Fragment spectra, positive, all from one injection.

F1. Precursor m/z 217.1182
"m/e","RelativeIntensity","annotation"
"72.081","46","C4H10N+"
"73.029","6","C3H5O2+"
"74.061","3",""
"86.061","100","C4H8NO+"
"128.071","11","C6H10NO2+ (C3H7NO2 lost)"
"140.071","8","C7H10NO2+ (C2H7NO2 lost)"
"145.097","3",""
"158.081","50","C7H12NO3+ (C2H5NO lost)"
"199.107","3",""
"217.118","4","C9H17N2O4+ precursor"
Interpretation: C9H17N2O4+; most likely C9H16N2O4 as [M+H]+. No structure assigned. Class: Carboxylic acids and derivatives. tR 2.3 min.
Ranked candidates for C9H16N2O4 [M+H]+: CC(=O)NCCCC(=O)NC(C)C(=O)O (in silico), p=0.16; other, p=0.84

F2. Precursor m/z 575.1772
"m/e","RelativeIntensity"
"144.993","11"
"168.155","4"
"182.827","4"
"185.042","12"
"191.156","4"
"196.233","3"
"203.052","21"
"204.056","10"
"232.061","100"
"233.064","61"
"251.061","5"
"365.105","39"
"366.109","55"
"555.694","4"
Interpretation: No confident match or formula. tR 1.6 min.

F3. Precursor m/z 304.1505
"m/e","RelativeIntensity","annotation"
"70.066","11","C4H8N+"
"72.081","37","C4H10N+"
"75.056","12","C2H7N2O+"
"84.045","10","C4H6NO+"
"86.061","15","C4H8NO+"
"86.097","100","C5H12N+"
"88.040","11","C3H6NO2+"
"96.045","7","C5H6NO+"
"110.072","12","C5H8N3+"
"115.087","8","C5H11N2O+"
"118.086","23","C5H12NO2+"
"138.055","30","C7H8NO2+"
"141.066","45","C6H9N2O2+"
"143.118","82","C7H15N2O+"
"159.076","28","C6H11N2O3+"
"171.113","23","C8H15N2O2+"
"187.071","28","C7H11N2O4+"
"187.107","9","C8H15N2O3+"
"204.019","7",""
"217.987","9",""
"233.114","10","C9H17N2O5+ (C3H5NO lost)"
"243.967","8",""
Interpretation: C12H22N3O6+; most likely C12H21N3O6 as [M+H]+. No structure assigned. tR 2.7 min.
Ranked candidates for C12H21N3O6 [M+H]+: Gly-Ile-Asp, CCC(C)C(NC(=O)CN)C(=O)NC(CC(=O)O)C(=O)O, p=0.09; Gly-Leu-Asp, CC(C)CC(NC(=O)CN)C(=O)NC(CC(=O)O)C(=O)O, p=0.04; other, p=0.87

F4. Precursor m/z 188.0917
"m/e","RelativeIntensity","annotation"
"71.050","32","C4H7O+"
"72.045","7","C3H6NO+"
"90.055","13","C3H8NO2+ (C5H6O2 lost)"
"100.076","7","C5H10NO+ (C3H4O3 lost)"
"124.076","3",""
"128.071","100","C6H10NO2+ (C2H4O2 lost)"
"142.086","4",""
"160.097","5","C7H14NO3+ (CO lost)"
"170.081","7","C8H12NO3+ (H2O lost)"
"188.092","12","C8H14NO4+ precursor"
Interpretation: C8H14NO4+; most likely C8H13NO4 as [M+H]+. No structure assigned. tR 2.3 min.

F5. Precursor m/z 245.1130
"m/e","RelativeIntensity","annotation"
"70.066","4",""
"73.029","3",""
"90.055","11","C3H8NO2+"
"96.045","10","C5H6NO+"
"110.060","7","C6H8NO+"
"113.071","6","C5H9N2O+"
"114.055","100","C5H8NO2+"
"156.065","10","C7H10NO3+ (C3H7NO2 lost)"
"173.092","4","C7H13N2O3+ (C3H4O2 lost)"
Interpretation: Ion formula C10H17N2O5+; adduct and structure open. tR 2.1 min.

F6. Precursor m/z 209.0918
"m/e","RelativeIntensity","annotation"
"122.060","11","C7H8NO+ (C3H5NO2 lost)"
"150.055","100","C8H8NO2+ (C2H5NO lost)"
"191.082","8","C10H11N2O2+ (H2O lost)"
"209.092","95","C10H13N2O3+ precursor"
Interpretation: C10H13N2O3+; most likely C10H12N2O3 as [M+H]+. No structure assigned. tR 2.5 min.

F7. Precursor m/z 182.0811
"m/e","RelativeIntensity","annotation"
"87.045","11","C4H7O2+ (C5H5NO lost)"
"91.055","19","C7H7+ (C2H5NO3 lost)"
"95.050","8","C6H7O+ (C3H5NO2 lost)"
"96.045","12","C5H6NO+ (C4H6O2 lost)"
"108.081","8","C7H10N+ (C2H2O3 lost)"
"119.049","33","C8H7O+ (CH5NO2 lost)"
"122.060","3",""
"123.044","45","C7H7O2+ (C2H5NO lost)"
"136.076","100","C8H10NO+ (CH2O2 lost)"
"140.102","3",""
"147.044","20","C9H7O2+ (H2O + NH3 lost)"
"164.070","4","C9H10NO2+ (H2O lost)"
"165.055","31","C9H9O3+ (NH3 lost)"
"182.081","15","C9H12NO3+ precursor"
Interpretation: Ion formula C9H12NO3+; adduct and structure open. Class: Carboxylic acids and derivatives. tR 1.7 min.

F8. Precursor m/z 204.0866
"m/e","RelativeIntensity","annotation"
"71.050","32","C4H7O+"
"85.029","5","C4H5O2+"
"87.045","9","C4H7O2+"
"90.056","5","C3H8NO2+"
"98.060","3",""
"99.044","100","C5H7O2+"
"109.029","7","C6H5O2+ (C2H9NO3 lost)"
"116.071","12","C5H10NO2+ (C3H4O3 lost)"
"117.055","3",""
"126.055","6","C6H8NO2+ (C2H6O3 lost)"
"127.039","15","C6H7O3+ (C2H7NO2 lost)"
"144.066","92","C6H10NO3+ (C2H4O2 lost)"
"145.050","40","C6H9O4+ (C2H5NO lost)"
"176.092","5","C7H14NO4+ (CO lost)"
"186.112","19",""
"204.086","10","C8H14NO5+ precursor"
Interpretation: Ion formula C8H14NO5+; adduct and structure open. tR 1.4 min.

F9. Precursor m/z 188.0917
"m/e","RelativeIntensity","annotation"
"71.050","29","C4H7O+"
"72.045","7","C3H6NO+"
"90.055","14","C3H8NO2+ (C5H6O2 lost)"
"100.076","8","C5H10NO+ (C3H4O3 lost)"
"124.076","3",""
"128.071","100","C6H10NO2+ (C2H4O2 lost)"
"142.086","4","C7H12NO2+ (CH2O2 lost)"
"142.123","4",""
"160.097","5","C7H14NO3+ (CO lost)"
"170.081","7","C8H12NO3+ (H2O lost)"
"188.092","13","C8H14NO4+ precursor"
Interpretation: C8H14NO4+; most likely C8H13NO4 as [M+H]+. No structure assigned. tR 2.7 min.

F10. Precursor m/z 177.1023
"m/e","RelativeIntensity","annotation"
"70.066","12","C4H8N+"
"86.061","9","C4H8NO+ (C6H5N lost)"
"91.055","66","C7H7+ (C3H6N2O lost)"
"117.058","9",""
"118.065","16","C8H8N+ (C2H5NO lost)"
"119.049","100","C8H7O+ (C2H6N2 lost)"
"121.065","10","C8H9O+ (C2H4N2 lost)"
"122.060","16","C7H8NO+ (C3H5N lost)"
"132.081","41","C9H10N+ (CH3NO lost)"
"134.060","13","C8H8NO+ (C2H5N lost)"
"134.097","10","C9H12N+ (HNCO lost)"
"136.076","16","C8H10NO+ (C2H3N lost)"
"137.071","10","C7H9N2O+ (C3H4 lost)"
"149.059","44",""
"150.055","8",""
"150.078","34",""
"150.092","21","C9H12NO+ (HCN lost)"
"160.076","58","C10H10NO+ (NH3 lost)"
"160.087","23",""
"160.097","17",""
"160.112","12",""
"163.046","24",""
Interpretation: C10H13N2O+; most likely C10H12N2O as [M+H]+. No structure assigned. tR 3.1 min.

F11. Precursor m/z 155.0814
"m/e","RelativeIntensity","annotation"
"70.066","26","C4H8N+ (C3H3NO2 lost)"
"86.097","5",""
"97.065","3",""
"97.076","4","C5H9N2+ (C2H2O2 lost)"
"98.060","3",""
"115.087","100",""
"139.086","5",""
Interpretation: Ion formula C7H11N2O2+; adduct and structure open. tR 2.8 min.

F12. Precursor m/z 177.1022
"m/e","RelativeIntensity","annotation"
"71.050","9","C4H7O+"
"91.055","61","C7H7+ (C3H6N2O lost)"
"105.070","7","C8H9+ (C2H4N2O lost)"
"117.058","9",""
"118.065","15","C8H8N+ (C2H5NO lost)"
"119.049","100","C8H7O+ (C2H6N2 lost)"
"122.060","11","C7H8NO+ (C3H5N lost)"
"132.081","31","C9H10N+ (CH3NO lost)"
"135.055","6","C7H7N2O+ (C3H6 lost)"
"136.076","30","C8H10NO+ (C2H3N lost)"
"146.060","14","C9H8NO+ (CH5N lost)"
"149.059","15",""
"150.055","12",""
"150.077","42",""
"150.091","33","C9H12NO+ (HCN lost)"
"150.102","7",""
"160.076","52","C10H10NO+ (NH3 lost)"
"160.086","10",""
"160.096","17",""
"160.112","11",""
"162.043","6",""
"163.046","40",""
Interpretation: Ion formula C10H13N2O+; adduct and structure open. tR 3.2 min.

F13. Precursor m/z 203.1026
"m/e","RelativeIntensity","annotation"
"72.045","26","C3H6NO+"
"84.045","7","C4H6NO+"
"86.061","4","C4H8NO+"
"86.097","42","C5H12N+"
"90.055","18","C3H8NO2+"
"114.055","100","C5H8NO2+ (C3H7NO2 lost)"
"124.076","6","C7H10NO+ (CH5NO3 lost)"
"126.055","18","C6H8NO2+ (C2H7NO2 lost)"
"132.102","29","C6H14NO2+ (C2HNO2 lost)"
"142.086","54","C7H12NO2+ (CH3NO2 lost)"
"143.081","3",""
"144.065","19","C6H10NO3+ (C2H5NO lost)"
"157.133","9",""
"161.092","8","C6H13N2O3+ (C2H2O lost)"
"185.092","7","C8H13N2O3+ (H2O lost)"
"203.102","6","C8H15N2O4+ precursor"
Interpretation: Ion formula C8H15N2O4+; adduct and structure open. tR 2.9 min.
Ranked candidates for C8H14N2O4 [M+H]+: 2-[[(2S)-2-acetamidopropanoyl]amino]propanoic acid, CC(=O)NC(C)C(=O)NC(C)C(=O)O, p=0.12; 2-(3-acetamidopropanoylamino)propanoic acid, CC(=O)NCCC(=O)NC(C)C(=O)O (in silico), p=0.04; other, p=0.84

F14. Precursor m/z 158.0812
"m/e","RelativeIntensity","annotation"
"70.066","7","C4H8N+ (C3H4O3 lost)"
"73.029","15","C3H5O2+ (C4H7NO lost)"
"86.061","100","C4H8NO+ (C3H4O2 lost)"
"98.060","28","C5H8NO+ (C2H4O2 lost)"
"101.071","4",""
"112.040","8","C5H6NO2+ (C2H6O lost)"
"112.076","9","C6H10NO+ (CH2O2 lost)"
"112.112","4",""
"116.071","18","C5H10NO2+ (C2H2O lost)"
"123.044","4",""
"127.045","7",""
"140.071","38","C7H10NO2+ (H2O lost)"
"158.081","27","C7H12NO3+ precursor"
Interpretation: Ion formula C7H12NO3+; adduct and structure open. tR 2.4 min.

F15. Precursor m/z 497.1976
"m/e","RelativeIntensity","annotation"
"84.045","15","C4H6NO+"
"96.045","9",""
"98.060","5","C5H8NO+"
"126.055","39","C6H8NO2+"
"138.055","100","C7H8NO2+"
"144.066","14","C6H10NO3+"
"168.065","23","C8H10NO3+"
"186.076","21","C8H12NO4+"
"204.087","44","C8H14NO5+ HexNAc oxonium"
"222.097","4",""
"276.108","6","C11H18NO7+ from *C1C(CO)OC(O)C(NC(C)=O)C1OC(C)C(=O)O"
Interpretation: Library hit: (NAG)(NAM)-None; C19H32N2O13; [M+H]+; C(C)(=O)NC1C(O)OC(CO)C(OC2OC(CO)C(O)C(O)C2NC(C)=O)C1OC(C)C(=O)O. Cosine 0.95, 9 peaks. tR 3.2 min.

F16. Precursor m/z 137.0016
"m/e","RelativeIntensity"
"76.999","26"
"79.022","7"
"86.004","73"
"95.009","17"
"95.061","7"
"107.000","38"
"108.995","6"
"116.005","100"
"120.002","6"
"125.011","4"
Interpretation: Unknown. tR 1.5 min.

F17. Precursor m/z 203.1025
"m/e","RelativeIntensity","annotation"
"72.045","27","C3H6NO+"
"84.045","3",""
"86.097","16","C5H12N+"
"90.055","17","C3H8NO2+"
"114.055","100","C5H8NO2+ (C3H7NO2 lost)"
"126.055","20","C6H8NO2+ (C2H7NO2 lost)"
"144.066","10","C6H10NO3+ (C2H5NO lost)"
"161.092","7","C6H13N2O3+ (C2H2O lost)"
"185.092","6","C8H13N2O3+ (H2O lost)"
"203.103","3","C8H15N2O4+ precursor"
Interpretation: C8H15N2O4+; most likely C8H14N2O4 as [M+H]+. No structure assigned. tR 2.3 min.
Ranked candidates for C8H14N2O4 [M+H]+: 3-(3-acetamidopropanoylamino)propanoic acid, CC(=O)NCCC(=O)NCCC(=O)O, p=0.08; 2-[[(2S)-2-acetamidopropanoyl]amino]propanoic acid, CC(=O)NC(C)C(=O)NC(C)C(=O)O, p=0.05; 2-(3-acetamidopropanoylamino)propanoic acid, CC(=O)NCCC(=O)NC(C)C(=O)O (in silico), p=0.04; other, p=0.83

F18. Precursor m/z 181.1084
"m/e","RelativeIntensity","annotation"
"85.029","4",""
"97.076","18","C5H9N2+ (C3H4N2O lost)"
"98.072","5","C4H8N3+ (C4H5NO lost)"
"110.072","9","C5H8N3+ (C3H5NO lost)"
"111.056","3",""
"117.055","27",""
"121.032","7",""
"121.076","6","C7H9N2+ (CH4N2O lost)"
"122.071","3",""
"126.090","8",""
"139.098","100","C6H11N4+ (C2H2O lost)"
"153.077","39","C6H9N4O+ (C2H4 lost)"
"163.098","9","C8H11N4+ (H2O lost)"
"181.109","73","C8H13N4O+ precursor"
Interpretation: Ion formula C8H13N4O+; adduct and structure open. tR 2.6 min.

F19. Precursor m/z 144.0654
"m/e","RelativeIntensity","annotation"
"70.029","10","C3H4NO+ (C3H6O2 lost)"
"70.066","11","C4H8N+ (C2H2O3 lost)"
"74.024","7","C2H4NO2+ (C4H6O lost)"
"74.061","26","C3H8NO+ (C3H2O2 lost)"
"80.050","13","C5H6N+ (CH2O2 + H2O lost)"
"82.029","13","C4H4NO+ (C2H6O2 lost)"
"82.066","5","C5H8N+ (CH2O3 lost)"
"84.045","21","C4H6NO+ (C2H4O2 lost)"
"85.029","25","C4H5O2+ (C2H5NO lost)"
"86.061","10","C4H8NO+ (C2H2O2 lost)"
"87.045","41","C4H7O2+ (C2H3NO lost)"
"96.045","14","C5H6NO+ (CH4O2 lost)"
"98.060","56","C5H8NO+ (CH2O2 lost)"
"98.097","61",""
"99.044","7","C5H7O2+ (CH3NO lost)"
"102.055","100","C4H8NO2+ (C2H2O lost)"
"108.045","6","C6H6NO+ (2 H2O lost)"
"115.050","5",""
"116.071","22","C5H10NO2+ (CO lost)"
"126.055","43","C6H8NO2+ (H2O lost)"
"127.039","30","C6H7O3+ (NH3 lost)"
"144.066","100","C6H10NO3+ precursor"
Interpretation: Ion formula C6H10NO3+; adduct and structure open. tR 2.0 min.

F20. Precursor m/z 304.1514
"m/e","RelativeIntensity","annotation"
"70.066","23","C4H8N+"
"72.081","100","C4H10N+"
"84.045","37","C4H6NO+"
"86.061","16","C4H8NO+"
"86.097","13","C5H12N+"
"88.076","29","C4H10NO+"
"96.045","16","C5H6NO+"
"102.055","65","C4H8NO2+"
"110.072","12","C5H8N3+"
"118.087","26","C5H12NO2+"
"124.039","28","C6H6NO2+"
"128.071","13","C6H10NO2+"
"141.066","86","C6H9N2O2+"
"142.087","11","C7H12NO2+"
"159.077","81","C6H11N2O3+"
"173.092","19","C7H13N2O3+"
"187.072","49","C7H11N2O4+"
"187.108","29","C8H15N2O3+"
"188.023","48",""
"205.082","16","C7H13N2O5+ (C5H9NO lost)"
"206.033","17",""
"215.103","29","C9H15N2O4+ (C3H7NO2 lost)"
Interpretation: C12H22N3O6+; most likely C12H21N3O6 as [M+H]+. No structure assigned. tR 2.2 min.

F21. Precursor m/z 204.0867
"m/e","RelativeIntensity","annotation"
"82.066","19","C5H8N+"
"84.045","12","C4H6NO+"
"86.061","11","C4H8NO+"
"86.097","7","C5H12N+"
"87.045","9","C4H7O2+"
"87.100","7",""
"88.040","6","C3H6NO2+"
"96.045","6","C5H6NO+"
"98.060","11","C5H8NO+"
"114.055","9","C5H8NO2+ (C3H6O3 lost)"
"115.059","7",""
"116.071","35","C5H10NO2+ (C3H4O3 lost)"
"126.055","25","C6H8NO2+ (C2H6O3 lost)"
"138.055","40","C7H8NO2+ (CH6O3 lost)"
"143.090","11",""
"144.066","100","C6H10NO3+ (C2H4O2 lost)"
"158.118","6",""
"160.076","29",""
"162.076","54","C6H12NO4+ (C2H2O lost)"
"168.065","7","C8H10NO3+ (2 H2O lost)"
"186.076","7","C8H12NO4+ (H2O lost)"
"204.086","20","C8H14NO5+ precursor"
Interpretation: Ion formula C8H14NO5+; adduct and structure open. tR 3.0 min.

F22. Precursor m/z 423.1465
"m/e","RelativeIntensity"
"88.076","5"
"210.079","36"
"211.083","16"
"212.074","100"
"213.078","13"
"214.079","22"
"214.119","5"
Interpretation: No annotation. tR 1.4 min.

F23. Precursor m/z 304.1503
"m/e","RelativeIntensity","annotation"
"70.066","22","C4H8N+"
"72.081","100","C4H10N+"
"84.045","34","C4H6NO+"
"84.081","11","C5H10N+"
"86.061","12","C4H8NO+"
"86.097","11","C5H12N+"
"88.076","25","C4H10NO+"
"96.045","14","C5H6NO+"
"102.055","48","C4H8NO2+"
"110.072","15","C5H8N3+"
"118.086","19","C5H12NO2+"
"124.040","26","C6H6NO2+"
"128.070","12","C6H10NO2+"
"141.066","73","C6H9N2O2+"
"158.081","11","C7H12NO3+"
"159.077","60","C6H11N2O3+"
"173.092","16","C7H13N2O3+"
"187.072","50","C7H11N2O4+"
"187.107","24","C8H15N2O3+"
"188.023","35",""
"206.033","14",""
"215.103","20","C9H15N2O4+ (C3H7NO2 lost)"
Interpretation: C12H22N3O6+; most likely C12H21N3O6 as [M+H]+. No structure assigned. tR 2.2 min.

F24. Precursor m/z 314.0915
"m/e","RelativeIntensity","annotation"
"97.029","46","C5H5O2+"
"136.062","100","C5H6N5+ protonated adenine"
"143.016","4","C6H7O2S+"
"164.057","8","C6H6N5O+"
"178.072","4","C7H8N5O+"
"296.081","4",""
"314.091","13","C11H16N5O4S+ precursor"
Interpretation: [M+H]+ of 5'-Deoxy-5'-(methylsulfinyl)adenosine (C11H15N5O4S); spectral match. CS(=O)CC1OC(n2cnc3c(N)ncnc32)C(O)C1O Stereochemistry is not determined. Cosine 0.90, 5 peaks. tR 2.1 min.

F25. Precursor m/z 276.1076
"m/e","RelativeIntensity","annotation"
"84.045","13","C4H6NO+"
"96.045","12","C5H6NO+"
"97.029","3",""
"98.060","8","C5H8NO+"
"109.029","4","C6H5O2+"
"126.055","26","C6H8NO2+"
"138.055","100","C7H8NO2+"
"144.065","23","C6H10NO3+"
"168.065","16","C8H10NO3+"
"186.076","10","C8H12NO4+ (C3H6O3 lost)"
"276.107","4","C11H18NO7+ precursor"
Interpretation: Ion formula C11H18NO7+; adduct and structure open. Class: Organooxygen compounds. tR 2.9 min.

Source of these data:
Organism or sample type: Streptomyces scabies
MS platform: Q Exactive
Sample metadata: medium: MYM; genotype: knockout; extract: methanol
Dataset: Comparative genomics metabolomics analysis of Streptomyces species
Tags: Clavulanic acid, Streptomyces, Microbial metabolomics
